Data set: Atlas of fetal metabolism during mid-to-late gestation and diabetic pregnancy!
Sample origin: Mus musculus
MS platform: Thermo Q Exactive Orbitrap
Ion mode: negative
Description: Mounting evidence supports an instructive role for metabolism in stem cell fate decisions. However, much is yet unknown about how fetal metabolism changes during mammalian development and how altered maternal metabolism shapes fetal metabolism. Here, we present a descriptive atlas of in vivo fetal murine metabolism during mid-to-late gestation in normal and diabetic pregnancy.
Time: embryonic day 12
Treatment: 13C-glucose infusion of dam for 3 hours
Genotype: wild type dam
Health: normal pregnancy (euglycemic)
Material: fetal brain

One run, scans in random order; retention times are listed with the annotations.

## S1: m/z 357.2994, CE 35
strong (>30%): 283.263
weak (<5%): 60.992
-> The ion is C21H41O4-. Estimated probability 1.00. Retention time: 98 s.
Annotated peaks: 283.263 C18H35O2- loss of C3H6O2

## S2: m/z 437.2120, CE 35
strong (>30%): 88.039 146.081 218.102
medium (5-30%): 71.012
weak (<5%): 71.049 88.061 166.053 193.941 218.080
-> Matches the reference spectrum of pantothenic acid. Formula C9H17NO5, ion [2M-H]-, structure CC(C)(CO)C(O)C(=O)NCCC(=O)O. Belongs to Organic oxygen compounds > Organooxygen compounds. Retention time: 189 s.
Annotated peaks: 218.102 C9H16NO5-

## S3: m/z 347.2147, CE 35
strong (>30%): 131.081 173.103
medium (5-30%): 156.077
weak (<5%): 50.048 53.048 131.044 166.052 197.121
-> The ion is C12H27N8O4-. Estimated probability 1.00. Retention time: 785 s.

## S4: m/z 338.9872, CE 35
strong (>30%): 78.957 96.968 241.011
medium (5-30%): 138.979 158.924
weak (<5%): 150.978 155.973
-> Glucose-1,6-diphosphate, C6H14O12P2, [M-H]-, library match (level 2). SMILES O=P(O)(O)OCC1OC(OP(=O)(O)O)C(O)C(O)C1O No standard was run, so an isomer is possible. Compound class: Organooxygen compounds. Retention time: 642 s.
Annotated peaks: 241.011 C6H10O8P- loss of H3PO4

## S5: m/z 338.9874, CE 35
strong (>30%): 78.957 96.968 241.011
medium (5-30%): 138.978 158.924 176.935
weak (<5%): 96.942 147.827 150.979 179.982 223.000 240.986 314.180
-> [M-H]-, C6H14O12P2, O=P(O)(O)OCC1OC(O)(COP(=O)(O)O)C(O)C1O, Fosfructose [level 2] The spectrum does not separate it from Glucose-1,6-diphosphate (O=P(O)(O)OCC1OC(OP(=O)(O)O)C(O)C(O)C1O). Retention time: 666 s.
Annotated peaks: 241.011 C6H10O8P- loss of H3PO4

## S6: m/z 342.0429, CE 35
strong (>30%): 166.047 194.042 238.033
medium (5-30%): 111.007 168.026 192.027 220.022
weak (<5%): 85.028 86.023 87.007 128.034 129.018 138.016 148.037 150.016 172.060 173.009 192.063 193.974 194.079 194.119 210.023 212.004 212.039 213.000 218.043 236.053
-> C11H13NNaO10-; most likely C11H15NO10 as [M+Na-2H]-. No structure assigned. Likely class: Carboxylic acids and derivatives. Another ion of the same compound would help confirm this. Estimated probability 0.93. Retention time: 752 s.
Annotated peaks: 238.033 C8H9NNaO6-; 220.022 C8H7NNaO5-; 212.004 C4H6NO9-; 192.027 C7H7NNaO4-; 111.007 C3H4NaO3-

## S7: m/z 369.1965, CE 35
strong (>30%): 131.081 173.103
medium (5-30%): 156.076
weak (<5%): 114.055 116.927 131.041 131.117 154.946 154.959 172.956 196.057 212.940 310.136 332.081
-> The ion is C12H26N8NaO4-. Another ion of the same compound would help confirm this. Estimated probability 0.98. Retention time: 782 s.
